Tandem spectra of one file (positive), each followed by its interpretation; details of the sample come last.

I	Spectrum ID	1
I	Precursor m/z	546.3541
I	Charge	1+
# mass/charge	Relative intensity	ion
86.098	17	C5H12N+
104.108	172	C5H14NO+
105.113	12
146.983	162	C2H5NaO4P+
341.308	150
342.308	38
443.256	19
487.281	999	C23H45NaO7P+
488.285	279
489.288	76
546.352	227	C26H54NNaO7P+ precursor
Call: Lipid LPC 18:0 (C26H54NO7P, [M+Na]+), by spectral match. Branching and the place of the chain on the backbone are not determined. (lysophosphatidylcholine). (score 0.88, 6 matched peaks). RT = 458 s

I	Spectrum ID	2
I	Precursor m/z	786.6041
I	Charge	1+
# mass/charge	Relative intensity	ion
86.099	20
125.002	52
184.074	999	C5H15NO4P+
185.077	55
216.920	20
605.557	23
647.504	62	C36H72O7P+
648.525	19
783.187	600
784.190	421
786.606	71	C44H85NO8P+ precursor
Call: Level 3: PC 36:2 | C44H84NO8P | [M+H]+. RT = 628 s

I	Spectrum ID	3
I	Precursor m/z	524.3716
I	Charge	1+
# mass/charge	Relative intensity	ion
86.098	42
104.108	222	C5H14NO+
105.111	15
125.001	74	C2H6O4P+
184.074	999	C5H15NO4P+
185.077	65
258.111	34
341.307	54	C21H41O3+
506.362	43	C26H53NO6P+
507.364	13
524.371	195	C26H55NO7P+ precursor
Call: Lipid: LPC 18:0 (C26H54NO7P, [M+H]+). Branching and the place of the chain on the backbone are not determined. RT = 460 s

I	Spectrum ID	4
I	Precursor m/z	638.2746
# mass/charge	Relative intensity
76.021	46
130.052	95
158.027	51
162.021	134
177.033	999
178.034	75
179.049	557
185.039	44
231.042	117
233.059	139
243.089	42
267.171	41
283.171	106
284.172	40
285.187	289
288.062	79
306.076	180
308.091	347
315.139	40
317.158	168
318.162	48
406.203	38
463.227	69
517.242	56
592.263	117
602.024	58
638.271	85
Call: Unknown. RT = 297 s

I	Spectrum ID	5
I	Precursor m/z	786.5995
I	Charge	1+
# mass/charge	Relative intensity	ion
104.109	37
125.000	28
146.981	28
184.074	999	C5H15NO4P+
185.078	50
339.279	47
485.262	62
544.339	110
786.597	166	C44H85NO8P+ precursor
Call: The ion is C44H85NO8P+. Likely class: Glycerophospholipids. Confidence 1.00. RT = 424 s

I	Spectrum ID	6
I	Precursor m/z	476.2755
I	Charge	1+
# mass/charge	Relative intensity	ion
120.966	114
195.003	178	C3H9NaO6P+
313.275	410	C19H37O3+
314.276	123
335.257	39	C19H36NaO3+
353.262	83
415.222	210	C19H37NaO6P+
433.233	999	C19H39NaO7P+
434.236	282
476.274	123	C21H44NNaO7P+ precursor
Call: Lipid LPE 16:0 (C21H44NO7P, [M+Na]+), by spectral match. Branching and the place of the chain on the backbone are not determined. Class: lysophosphatidylethanolamine. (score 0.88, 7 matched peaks). RT = 418 s

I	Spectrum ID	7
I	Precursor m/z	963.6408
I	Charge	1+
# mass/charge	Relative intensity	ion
198.051	18
216.064	44	C5H15NO6P+
310.310	58
311.312	11
341.306	771	C21H41O3+
342.308	166
343.315	23
421.275	66
422.280	26
464.314	206	C23H47NO6P+
465.319	64
482.245	11
482.324	999	C23H49NO7P+
483.327	249
484.330	38
526.286	14
Call: The ion is C46H97N2O14P2+. Likely class: Glycerophospholipids. Confidence 0.95. RT = 454 s

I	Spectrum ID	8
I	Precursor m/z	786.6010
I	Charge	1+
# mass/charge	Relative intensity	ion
125.000	26
184.074	999	C5H15NO4P+
185.077	70
524.376	10
603.530	13
605.557	20
786.600	111	C44H85NO8P+ precursor
Call: [M+H]+ of PC 36:2, C44H84NO8P (rule-based lipid annotation). RT = 601 s

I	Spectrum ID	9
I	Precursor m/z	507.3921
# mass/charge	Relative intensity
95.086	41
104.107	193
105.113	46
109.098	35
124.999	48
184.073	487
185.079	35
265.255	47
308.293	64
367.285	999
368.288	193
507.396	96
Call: Unknown. RT = 439 s

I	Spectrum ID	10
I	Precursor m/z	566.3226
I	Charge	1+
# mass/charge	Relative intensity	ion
86.098	27
91.056	12
119.085	13
121.101	10
125.000	70
133.104	10
146.982	279	C2H5NaO4P+
147.988	15
164.993	11
184.074	999
185.078	35
203.176	20
361.273	86
362.282	18
363.282	14
383.256	39
384.259	26
507.247	260
508.250	71
509.254	13
566.322	79	C28H50NNaO7P+ precursor
Call: The ion is C28H50NNaO7P+. Likely class: Glycerophospholipids. Confidence 1.00. RT = 405 s

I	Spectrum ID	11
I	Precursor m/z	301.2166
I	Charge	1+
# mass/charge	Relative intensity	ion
103.055	43	C8H7+
129.070	44	C10H9+
131.050	177	C9H7O+
143.088	44
145.065	91	C10H9O+
148.052	263	C9H8O2+•
157.063	134
159.081	42	C11H11O+
162.070	134
163.075	267
175.077	52
177.091	89	C11H13O2+
188.083	54
189.091	130	C12H13O2+
190.096	42
201.092	75	C13H13O2+
202.095	50
203.105	60
205.123	951	C13H17O2+
206.128	160
216.115	97
217.125	140
219.139	448	C14H19O2+
231.139	999	C15H19O2+
232.142	154
233.147	43
244.149	64
245.156	103
Call: The ion is C20H29O2+. Confidence 1.00. RT = 448 s.
Candidates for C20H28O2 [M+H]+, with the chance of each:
- C=C(C)c1cc2c(c(OC)c1O)C1(C)CCCC(C)(C)C1C2, p=0.09
- COc1c(C(C)C)cc2c(c1O)C1=C(CC2)C(C)(C)CCC1 (in silico), p=0.03
- other, p=0.88

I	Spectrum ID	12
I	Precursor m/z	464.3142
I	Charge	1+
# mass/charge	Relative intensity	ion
95.086	40	C7H11+
155.010	86	C3H8O5P+
292.301	999	C20H38N+
293.303	307
294.306	43
310.312	239	C20H40NO+
390.281	61
446.306	40	C23H45NO5P+
464.317	105	C23H47NO6P+ precursor
Call: Likely formula C23H46NO6P ([M+H]+, ion C23H47NO6P+). Likely class: Glycerophospholipids. Confidence 0.99. RT = 439 s.
Candidates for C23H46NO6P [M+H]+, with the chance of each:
- CCCCCC=CCC=CCCCCCCCCNCCOP(=O)(O)OCC(O)CO (in silico), p=0.14
- other, p=0.86

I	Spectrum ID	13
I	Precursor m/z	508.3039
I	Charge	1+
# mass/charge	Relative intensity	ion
81.072	15
83.087	27
86.098	34
95.088	28
97.105	17
104.108	224	C5H14NO+
105.110	18
111.119	24
121.102	20
123.120	32
125.001	92	C2H6O4P+
135.117	47	C10H15+
149.134	18
166.065	16
181.028	15
184.074	335	C5H15NO4P+
185.078	25
240.102	28
244.055	19
247.241	20
265.253	28
308.292	49
309.300	22
367.285	999	C22H39O4+
368.288	281
369.291	38
506.360	180
Call: The ion is C24H47NO8P+. Likely class: Glycerophospholipids. Confidence 1.00. RT = 441 s

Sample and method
Source given for the study: food metagenome
Instrument: maXis
Run details: extract: ethanol-water (19:1); method: C18 RP-UHPLC, positive ESI, maXis Impact; strain: Empire brand, raised without antibiotics; material: ground meat
Title: Sytem wide MS class 2018 Food group 1 meat
